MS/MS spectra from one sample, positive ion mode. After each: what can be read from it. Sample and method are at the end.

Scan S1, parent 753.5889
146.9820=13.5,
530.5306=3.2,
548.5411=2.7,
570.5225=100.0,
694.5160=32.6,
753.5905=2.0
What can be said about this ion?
[M+Na]+ of SM 36:1;O2, C41H83N2O6P. Confidence 0.98. Observed at 1213 s.
Peak formulas, by exact mass: 146.9820: C2H5NaO4P+; 570.5225: C36H69NNaO2+ (loss of C5H14NO4P); 694.5160: C38H74NNaO6P+ (loss of C3H9N); 753.5905: C41H83N2NaO6P+ precursor

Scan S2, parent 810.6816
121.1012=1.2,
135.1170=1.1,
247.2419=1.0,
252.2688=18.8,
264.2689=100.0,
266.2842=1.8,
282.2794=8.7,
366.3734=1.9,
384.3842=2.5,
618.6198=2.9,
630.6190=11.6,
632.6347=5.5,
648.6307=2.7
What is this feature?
Lipid: HexCer 18:1;O2/24:1 (C48H91NO8, [M+H]+). Observed at 1446 s.
Peak formulas, by exact mass: 252.2688: C17H34N+; 264.2689: C18H34N+; 282.2794: C18H36NO+; 630.6190: C42H80NO2+ (loss of C6H12O6); 632.6347: C42H82NO2+ (loss of C6H10O6)

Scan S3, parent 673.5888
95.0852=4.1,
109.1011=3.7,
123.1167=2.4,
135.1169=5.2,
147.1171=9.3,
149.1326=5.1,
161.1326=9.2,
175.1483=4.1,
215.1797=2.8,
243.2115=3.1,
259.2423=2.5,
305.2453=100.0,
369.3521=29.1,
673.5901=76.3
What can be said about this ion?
C45H78NaO2+; most likely C45H78O2 as [M+Na]+. No structure assigned. Likely class: Steroids and steroid derivatives. Confidence 0.97. Observed at 1746 s.
Peak formulas, by exact mass: 95.0852: C7H11+; 135.1169: C10H15+; 147.1171: C11H15+; 149.1326: C11H17+; 161.1326: C12H17+; 175.1483: C13H19+; 305.2453: C18H34NaO2+; 369.3521: C27H45+; 673.5901: C45H78NaO2+ precursor

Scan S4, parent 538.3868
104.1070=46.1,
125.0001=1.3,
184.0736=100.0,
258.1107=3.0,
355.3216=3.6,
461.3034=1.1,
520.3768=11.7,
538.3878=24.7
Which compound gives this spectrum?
Fragments are those of a lysophosphatidylcholine. Mass fits LPC 19:0, C27H56NO7P, as [M+H]+. Observed at 600 s.
Peak formulas, by exact mass: 104.1070: C5H14NO+; 184.0736: C5H15NO4P+; 520.3768: C27H55NO6P+ (loss of H2O); 538.3878: C27H57NO7P+ precursor

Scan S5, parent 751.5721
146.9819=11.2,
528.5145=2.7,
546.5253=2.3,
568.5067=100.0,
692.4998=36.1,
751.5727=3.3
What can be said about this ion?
[M+Na]+ of SM 36:2;O2, C41H81N2O6P. Confidence 1.00. Observed at 1110 s.
Peak formulas, by exact mass: 146.9819: C2H5NaO4P+; 568.5067: C36H67NNaO2+ (loss of C5H14NO4P); 692.4998: C38H72NNaO6P+ (loss of C3H9N); 751.5727: C41H81N2NaO6P+ precursor

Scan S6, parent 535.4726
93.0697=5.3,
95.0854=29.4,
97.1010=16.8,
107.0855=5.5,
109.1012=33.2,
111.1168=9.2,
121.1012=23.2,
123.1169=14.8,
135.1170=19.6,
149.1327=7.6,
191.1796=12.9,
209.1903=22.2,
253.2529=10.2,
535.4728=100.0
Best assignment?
Composition C34H63O4+; not identified further. Likely class: Glycerolipids. Confidence 0.95. Observed at 809 s.
Peak formulas, by exact mass: 93.0697: C7H9+; 95.0854: C7H11+; 97.1010: C7H13+; 107.0855: C8H11+; 109.1012: C8H13+; 111.1168: C8H15+; 121.1012: C9H13+; 123.1169: C9H15+; 135.1170: C10H15+; 149.1327: C11H17+; 191.1796: C14H23+; 209.1903: C14H25O+; 253.2529: C17H33O+; 535.4728: C34H63O4+ precursor

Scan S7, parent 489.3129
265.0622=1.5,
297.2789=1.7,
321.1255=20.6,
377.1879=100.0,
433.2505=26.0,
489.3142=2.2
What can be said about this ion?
C29H46O4P+; most likely C29H45O4P as [M+H]+. No structure assigned. Confidence 0.92. Observed at 760 s.
Chance of each structure for C29H45O4P [M+H]+: bis(2,4-ditert-butylphenyl) methyl phosphate, COP(=O)(Oc1ccc(C(C)(C)C)cc1C(C)(C)C)Oc1ccc(C(C)(C)C)cc1C(C)(C)C (37%); other (63%)
Peak formulas, by exact mass: 321.1255: C17H22O4P+ (loss of C12H24); 377.1879: C21H30O4P+ (loss of C8H16); 433.2505: C25H38O4P+ (loss of C4H8); 489.3142: C29H46O4P+ precursor

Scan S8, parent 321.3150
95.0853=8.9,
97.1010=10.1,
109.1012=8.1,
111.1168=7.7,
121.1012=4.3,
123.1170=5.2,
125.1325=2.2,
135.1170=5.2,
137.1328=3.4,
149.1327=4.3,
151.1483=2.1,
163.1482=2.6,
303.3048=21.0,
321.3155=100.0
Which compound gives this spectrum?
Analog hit: Lactobacillic acid | CCCCCCC1CC1CCCCCCCCCC(=O)O | [M+H-H2O]+ | delta +42.0470 | +C3H6. (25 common, 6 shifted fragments) That gives C22H41O+. Observed at 831 s.
Peak formulas, by exact mass: 95.0853: C7H11+; 97.1010: C7H13+; 109.1012: C8H13+; 111.1168: C8H15+; 121.1012: C9H13+; 123.1170: C9H15+ (loss of C13H26O); 125.1325: C9H17+ (loss of C13H24O); 135.1170: C10H15+ (loss of C12H26O); 137.1328: C10H17+ (loss of C12H24O); 149.1327: C11H17+ (loss of C11H24O); 151.1483: C11H19+ (loss of C11H22O); 163.1482: C12H19+ (loss of C10H22O); 303.3048: C22H39+ (loss of H2O); 321.3155: C22H41O+ precursor

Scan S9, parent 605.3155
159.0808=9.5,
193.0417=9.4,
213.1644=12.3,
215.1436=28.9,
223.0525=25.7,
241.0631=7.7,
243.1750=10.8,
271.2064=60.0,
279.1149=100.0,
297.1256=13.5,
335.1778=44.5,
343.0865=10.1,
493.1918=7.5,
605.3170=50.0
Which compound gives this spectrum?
Neutral formula C33H50O6P2 ([M+H]+); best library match Bis (2,4-di-tert-butylphenyl) pentaerythritol diphosphite, SMILES CC(C)(C)c1ccc(OP2OCC3(CO2)COP(Oc2ccc(C(C)(C)C)cc2C(C)(C)C)OC3)c(C(C)(C)C)c1. Observed at 1209 s.
Peak formulas, by exact mass: 159.0808: C11H11O+; 213.1644: C16H21+; 215.1436: C15H19O+; 223.0525: C11H12O3P+; 243.1750: C17H23O+; 271.2064: C19H27O+; 279.1149: C15H20O3P+; 335.1778: C19H28O3P+; 605.3170: C33H51O6P2+ precursor

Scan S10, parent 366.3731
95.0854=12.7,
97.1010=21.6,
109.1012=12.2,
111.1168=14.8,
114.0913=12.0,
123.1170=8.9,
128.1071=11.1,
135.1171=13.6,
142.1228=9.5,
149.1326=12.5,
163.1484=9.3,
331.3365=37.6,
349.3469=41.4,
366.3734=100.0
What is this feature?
C24H48NO+; most likely C24H47NO as [M+H]+. No structure assigned. Likely class: Fatty Acyls. Confidence 0.98. Observed at 986 s.
Peak formulas, by exact mass: 95.0854: C7H11+; 97.1010: C7H13+; 109.1012: C8H13+; 111.1168: C8H15+; 114.0913: C6H12NO+; 123.1170: C9H15+; 128.1071: C7H14NO+; 135.1171: C10H15+; 142.1228: C8H16NO+; 149.1326: C11H17+; 163.1484: C12H19+; 331.3365: C24H43+ (loss of H2O + NH3); 349.3469: C24H45O+ (loss of NH3); 366.3734: C24H48NO+ precursor

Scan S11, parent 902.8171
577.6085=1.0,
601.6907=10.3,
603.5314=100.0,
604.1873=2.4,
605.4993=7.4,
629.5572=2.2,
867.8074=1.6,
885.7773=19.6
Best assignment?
triacylglycerol; TG 54:3; C57H104O6; [M+NH4]+. Sum composition; the individual chains are not resolved. Observed at 1683 s.

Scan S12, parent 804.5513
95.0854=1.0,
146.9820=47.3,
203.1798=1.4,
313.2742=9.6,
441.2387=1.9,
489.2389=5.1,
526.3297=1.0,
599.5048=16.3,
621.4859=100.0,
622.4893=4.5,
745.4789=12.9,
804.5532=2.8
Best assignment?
C44H80NNaO8P+; most likely C44H80NO8P as [M+Na]+. No structure assigned. Likely class: Glycerophospholipids. Confidence 0.95. Observed at 1113 s.
Peak formulas, by exact mass: 146.9820: C2H5NaO4P+; 313.2742: C19H37O3+; 489.2389: C25H39NaO6P+; 599.5048: C39H67O4+; 745.4789: C41H71NaO8P+ (loss of C3H9N); 804.5532: C44H80NNaO8P+ precursor

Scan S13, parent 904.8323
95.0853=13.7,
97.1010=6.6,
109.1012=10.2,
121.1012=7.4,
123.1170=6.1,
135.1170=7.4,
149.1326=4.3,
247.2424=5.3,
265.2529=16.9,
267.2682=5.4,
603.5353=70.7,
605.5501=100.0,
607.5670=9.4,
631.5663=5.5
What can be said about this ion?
Lipid: TG 54:2 (C57H106O6, [M+NH4]+). Observed at 1717 s.
Peak formulas, by exact mass: 95.0853: C7H11+; 97.1010: C7H13+; 109.1012: C8H13+; 121.1012: C9H13+; 123.1170: C9H15+; 135.1170: C10H15+; 149.1326: C11H17+; 247.2424: C18H31+; 265.2529: C18H33O+; 267.2682: C18H35O+; 603.5353: C39H71O4+; 605.5501: C39H73O4+; 607.5670: C39H75O4+; 631.5663: C41H75O4+

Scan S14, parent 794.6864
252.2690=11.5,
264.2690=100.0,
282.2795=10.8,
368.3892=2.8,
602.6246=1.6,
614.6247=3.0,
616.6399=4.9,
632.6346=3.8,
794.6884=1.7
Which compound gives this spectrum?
C48H92NO7+; most likely C48H93NO8 as [M+H-H2O]+. No structure assigned. Likely class: Sphingolipids. Confidence 0.99. Observed at 1460 s.
Peak formulas, by exact mass: 252.2690: C17H34N+; 264.2690: C18H34N+; 282.2795: C18H36NO+; 616.6399: C42H82NO+ (loss of C6H10O6); 794.6884: C48H92NO7+ precursor

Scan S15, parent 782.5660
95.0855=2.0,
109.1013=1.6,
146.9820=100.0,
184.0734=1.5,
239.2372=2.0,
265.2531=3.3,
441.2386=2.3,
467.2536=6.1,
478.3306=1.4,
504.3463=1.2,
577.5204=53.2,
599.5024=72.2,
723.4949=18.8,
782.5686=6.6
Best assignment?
[M+Na]+ of PC 34:1, C42H82NO8P. Confidence 0.97. Observed at 1220 s.
Peak formulas, by exact mass: 146.9820: C2H5NaO4P+; 467.2536: C23H41NaO6P+; 577.5204: C37H69O4+; 723.4949: C39H73NaO8P+ (loss of C3H9N); 782.5686: C42H82NNaO8P+ precursor

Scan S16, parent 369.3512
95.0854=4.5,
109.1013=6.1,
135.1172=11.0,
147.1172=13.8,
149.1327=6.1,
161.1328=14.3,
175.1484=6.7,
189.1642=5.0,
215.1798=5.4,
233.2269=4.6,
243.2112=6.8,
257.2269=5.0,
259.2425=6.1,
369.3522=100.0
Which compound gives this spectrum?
Composition C27H45+; not identified further. Likely class: Steroids and steroid derivatives. Confidence 1.00. Observed at 1652 s.
Peak formulas, by exact mass: 95.0854: C7H11+; 109.1013: C8H13+; 135.1172: C10H15+; 147.1172: C11H15+; 149.1327: C11H17+; 161.1328: C12H17+; 175.1484: C13H19+ (loss of C14H26); 189.1642: C14H21+ (loss of C13H24); 215.1798: C16H23+ (loss of C11H22); 233.2269: C17H29+ (loss of C10H16); 243.2112: C18H27+ (loss of C9H18); 257.2269: C19H29+ (loss of C8H16); 259.2425: C19H31+ (loss of C8H14); 369.3522: C27H45+ precursor

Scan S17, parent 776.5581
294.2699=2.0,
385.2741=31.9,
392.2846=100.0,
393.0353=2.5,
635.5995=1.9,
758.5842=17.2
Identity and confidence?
Composition C45H79NO7P+; not identified further. Likely class: Glycerophospholipids. Confidence 0.99. Observed at 1282 s.
Peak formulas, by exact mass: 385.2741: C25H37O3+

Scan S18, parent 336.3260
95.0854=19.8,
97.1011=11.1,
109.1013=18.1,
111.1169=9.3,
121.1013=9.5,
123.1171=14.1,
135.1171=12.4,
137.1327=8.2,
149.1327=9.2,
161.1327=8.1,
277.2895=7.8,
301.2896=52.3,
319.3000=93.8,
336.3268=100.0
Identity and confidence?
Composition C22H42NO+; not identified further. Confidence 0.99. Observed at 783 s.
Peak formulas, by exact mass: 95.0854: C7H11+; 97.1011: C7H13+; 109.1013: C8H13+; 111.1169: C8H15+; 121.1013: C9H13+; 123.1171: C9H15+; 135.1171: C10H15+; 137.1327: C10H17+ (loss of C12H25NO); 149.1327: C11H17+ (loss of C11H25NO); 161.1327: C12H17+ (loss of C10H25NO); 277.2895: C20H37+ (loss of C2H5NO); 301.2896: C22H37+ (loss of H2O + NH3); 319.3000: C22H39O+ (loss of NH3); 336.3268: C22H42NO+ precursor

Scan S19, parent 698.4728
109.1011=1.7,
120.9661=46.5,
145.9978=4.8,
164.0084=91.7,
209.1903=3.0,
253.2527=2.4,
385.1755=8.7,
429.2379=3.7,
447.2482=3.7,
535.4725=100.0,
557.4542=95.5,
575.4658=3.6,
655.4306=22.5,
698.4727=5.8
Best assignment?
C36H70NNaO8P+; most likely C36H70NO8P as [M+Na]+. No structure assigned. Likely class: Glycerophospholipids. Confidence 0.99. Observed at 1075 s.
Peak formulas, by exact mass: 145.9978: C2H6NNaO3P+; 164.0084: C2H8NNaO4P+; 385.1755: C17H31NaO6P+; 535.4725: C34H63O4+ (loss of C2H7NNaO4P); 557.4542: C34H62NaO4+ (loss of C2H8NO4P); 655.4306: C34H65NaO8P+ (loss of C2H5N); 698.4727: C36H70NNaO8P+ precursor

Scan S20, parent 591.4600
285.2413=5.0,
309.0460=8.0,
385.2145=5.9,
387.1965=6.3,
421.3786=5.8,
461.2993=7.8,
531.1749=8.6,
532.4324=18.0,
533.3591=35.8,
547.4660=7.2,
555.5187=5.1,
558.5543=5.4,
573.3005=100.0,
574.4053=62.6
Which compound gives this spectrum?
No confident match or formula. Observed at 990 s.

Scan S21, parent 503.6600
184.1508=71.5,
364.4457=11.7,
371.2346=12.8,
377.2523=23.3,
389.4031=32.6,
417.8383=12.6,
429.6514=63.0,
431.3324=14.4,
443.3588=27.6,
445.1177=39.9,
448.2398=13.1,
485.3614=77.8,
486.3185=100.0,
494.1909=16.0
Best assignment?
Unknown. Observed at 1053 s.

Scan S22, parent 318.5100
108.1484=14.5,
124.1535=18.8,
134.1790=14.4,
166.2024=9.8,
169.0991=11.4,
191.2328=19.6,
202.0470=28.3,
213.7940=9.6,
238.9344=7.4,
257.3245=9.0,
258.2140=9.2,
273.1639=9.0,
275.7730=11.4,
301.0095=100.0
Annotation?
No annotation. Observed at 736 s.

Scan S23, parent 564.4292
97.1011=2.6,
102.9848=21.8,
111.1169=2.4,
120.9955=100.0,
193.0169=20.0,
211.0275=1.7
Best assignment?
Composition C30H62NO6S+; not identified further. Confidence 0.92. Observed at 1001 s.
Peak formulas, by exact mass: 102.9848: C3H3O2S+; 120.9955: C3H5O3S+; 193.0169: C6H9O5S+

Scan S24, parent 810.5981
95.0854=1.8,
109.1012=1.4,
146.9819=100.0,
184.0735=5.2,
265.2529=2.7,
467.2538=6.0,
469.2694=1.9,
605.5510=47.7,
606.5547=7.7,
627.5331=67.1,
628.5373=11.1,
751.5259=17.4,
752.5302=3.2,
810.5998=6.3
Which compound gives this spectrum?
Composition C44H86NNaO8P+; not identified further. Likely class: Glycerophospholipids. Confidence 0.94. Observed at 1313 s.
Peak formulas, by exact mass: 146.9819: C2H5NaO4P+; 467.2538: C23H41NaO6P+; 751.5259: C41H77NaO8P+ (loss of C3H9N); 810.5998: C44H86NNaO8P+ precursor

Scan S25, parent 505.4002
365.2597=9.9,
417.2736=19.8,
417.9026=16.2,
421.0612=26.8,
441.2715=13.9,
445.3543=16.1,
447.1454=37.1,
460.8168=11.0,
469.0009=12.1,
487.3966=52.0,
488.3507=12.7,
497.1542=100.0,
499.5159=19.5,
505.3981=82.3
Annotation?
No confident match or formula. Observed at 900 s.

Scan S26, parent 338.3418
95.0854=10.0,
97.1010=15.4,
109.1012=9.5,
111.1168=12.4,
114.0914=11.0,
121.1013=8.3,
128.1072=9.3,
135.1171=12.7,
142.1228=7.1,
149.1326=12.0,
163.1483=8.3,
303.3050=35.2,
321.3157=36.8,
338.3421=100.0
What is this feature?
Lipid FA 22:1 amide (C22H43NO, [M+H]+), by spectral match. Belongs to fatty acid amide. Observed at 922 s.
Peak formulas, by exact mass: 97.1010: C7H13+; 109.1012: C8H13+; 111.1168: C8H15+; 114.0914: C6H12NO+; 121.1013: C9H13+; 128.1072: C7H14NO+; 135.1171: C10H15+; 142.1228: C8H16NO+ (loss of C14H28); 149.1326: C11H17+ (loss of C11H27NO); 163.1483: C12H19+ (loss of C10H25NO); 303.3050: C22H39+ (loss of H2O + NH3); 321.3157: C22H41O+ (loss of NH3); 338.3421: C22H44NO+ precursor

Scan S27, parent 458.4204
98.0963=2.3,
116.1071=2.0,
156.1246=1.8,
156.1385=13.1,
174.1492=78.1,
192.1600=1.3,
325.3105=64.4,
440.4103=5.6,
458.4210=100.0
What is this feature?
C27H56NO4+; most likely C27H55NO4 as [M+H]+. No structure assigned. Likely class: Fatty Acyls. Confidence 0.94. Observed at 896 s.
Chance of each structure for C27H55NO4 [M+H]+: CCCCCCCCCCCCCCCCCC(=O)OC(C)CN(CC(C)O)CC(C)O (in silico) (10%); other (90%)
Peak formulas, by exact mass: 156.1385: C9H18NO+; 174.1492: C9H20NO2+; 325.3105: C21H41O2+ (loss of C6H15NO2); 440.4103: C27H54NO3+ (loss of H2O); 458.4210: C27H56NO4+ precursor

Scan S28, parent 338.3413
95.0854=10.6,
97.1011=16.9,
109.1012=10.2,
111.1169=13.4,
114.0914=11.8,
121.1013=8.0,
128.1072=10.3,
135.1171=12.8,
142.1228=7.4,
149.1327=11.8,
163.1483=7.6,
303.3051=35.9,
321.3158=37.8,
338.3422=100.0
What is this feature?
C22H43NO, seen as [M+H]+: FA 22:1 amide. (fatty acid amide). Observed at 830 s.
Peak formulas, by exact mass: 97.1011: C7H13+; 109.1012: C8H13+; 111.1169: C8H15+; 114.0914: C6H12NO+; 121.1013: C9H13+; 128.1072: C7H14NO+; 135.1171: C10H15+; 142.1228: C8H16NO+ (loss of C14H28); 149.1327: C11H17+ (loss of C11H27NO); 163.1483: C12H19+ (loss of C10H25NO); 303.3051: C22H39+ (loss of H2O + NH3); 321.3158: C22H41O+ (loss of NH3); 338.3422: C22H44NO+ precursor

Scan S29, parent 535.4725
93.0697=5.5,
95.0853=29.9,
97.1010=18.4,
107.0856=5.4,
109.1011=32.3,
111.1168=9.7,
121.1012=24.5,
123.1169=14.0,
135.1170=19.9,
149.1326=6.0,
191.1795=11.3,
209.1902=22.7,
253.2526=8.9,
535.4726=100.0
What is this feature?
Composition C34H63O4+; not identified further. Likely class: Glycerolipids. Confidence 0.95. Observed at 1073 s.
Peak formulas, by exact mass: 93.0697: C7H9+; 95.0853: C7H11+; 97.1010: C7H13+; 107.0856: C8H11+; 109.1011: C8H13+; 111.1168: C8H15+; 121.1012: C9H13+; 123.1169: C9H15+; 135.1170: C10H15+; 149.1326: C11H17+; 191.1795: C14H23+; 209.1902: C14H25O+; 253.2526: C17H33O+; 535.4726: C34H63O4+ precursor

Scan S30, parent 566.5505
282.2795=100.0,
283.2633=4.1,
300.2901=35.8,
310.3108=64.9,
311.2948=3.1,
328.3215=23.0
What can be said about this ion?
C36H72NO3+; most likely C36H71NO3 as [M+H]+. No structure assigned. Likely class: Fatty Acyls. Confidence 0.99. Observed at 1400 s.
Chance of each structure for C36H71NO3 [M+H]+: N-hexadecanoyl-N-(2-hydroxyethyl)octadecanamide, CCCCCCCCCCCCCCCCCC(=O)N(CCO)C(=O)CCCCCCCCCCCCCCC (6%); CCCCCCCCCCCCCCCCCC(=O)NCCOC(=O)CCCCCCCCCCCCCCC (in silico) (3%); CCCCCCCCCCCCCCCCCC(=O)OCCNC(=O)CCCCCCCCCCCCCCC (in silico) (3%); other (88%)
Peak formulas, by exact mass: 282.2795: C18H36NO+; 283.2633: C18H35O2+; 300.2901: C18H38NO2+; 310.3108: C20H40NO+; 328.3215: C20H42NO2+

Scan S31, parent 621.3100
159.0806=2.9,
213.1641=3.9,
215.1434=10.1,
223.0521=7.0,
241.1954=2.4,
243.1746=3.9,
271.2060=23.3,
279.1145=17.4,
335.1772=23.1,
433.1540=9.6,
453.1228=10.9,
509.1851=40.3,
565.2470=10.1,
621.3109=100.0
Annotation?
C33H51O7P2+; most likely C33H50O7P2 as [M+H]+. No structure assigned. Likely class: Benzene and substituted derivatives. Confidence 0.96. Observed at 757 s.
Chance of each structure for C33H50O7P2 [M+H]+: CC(C)(C)c1ccc(OP2OCC3(CO2)COP(=O)(Oc2ccc(C(C)(C)C)cc2C(C)(C)C)OC3)c(C(C)(C)C)c1 (30%); CC(C)(C)c1ccc(OP2(=O)OCC3(CO2)COP(=O)(c2ccc(C(C)(C)C)cc2C(C)(C)C)OC3)c(C(C)(C)C)c1 (in silico) (4%); other (66%)
Peak formulas, by exact mass: 159.0806: C11H11O+; 213.1641: C16H21+; 215.1434: C15H19O+; 223.0521: C11H12O3P+; 241.1954: C18H25+; 243.1746: C17H23O+; 271.2060: C19H27O+; 279.1145: C15H20O3P+; 335.1772: C19H28O3P+; 433.1540: C19H31O7P2+ (loss of C14H20); 453.1228: C21H27O7P2+ (loss of C12H24); 509.1851: C25H35O7P2+ (loss of C8H16); 565.2470: C29H43O7P2+ (loss of C4H8); 621.3109: C33H51O7P2+ precursor

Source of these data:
Mass spectrometer: LTQ Velos ETD
This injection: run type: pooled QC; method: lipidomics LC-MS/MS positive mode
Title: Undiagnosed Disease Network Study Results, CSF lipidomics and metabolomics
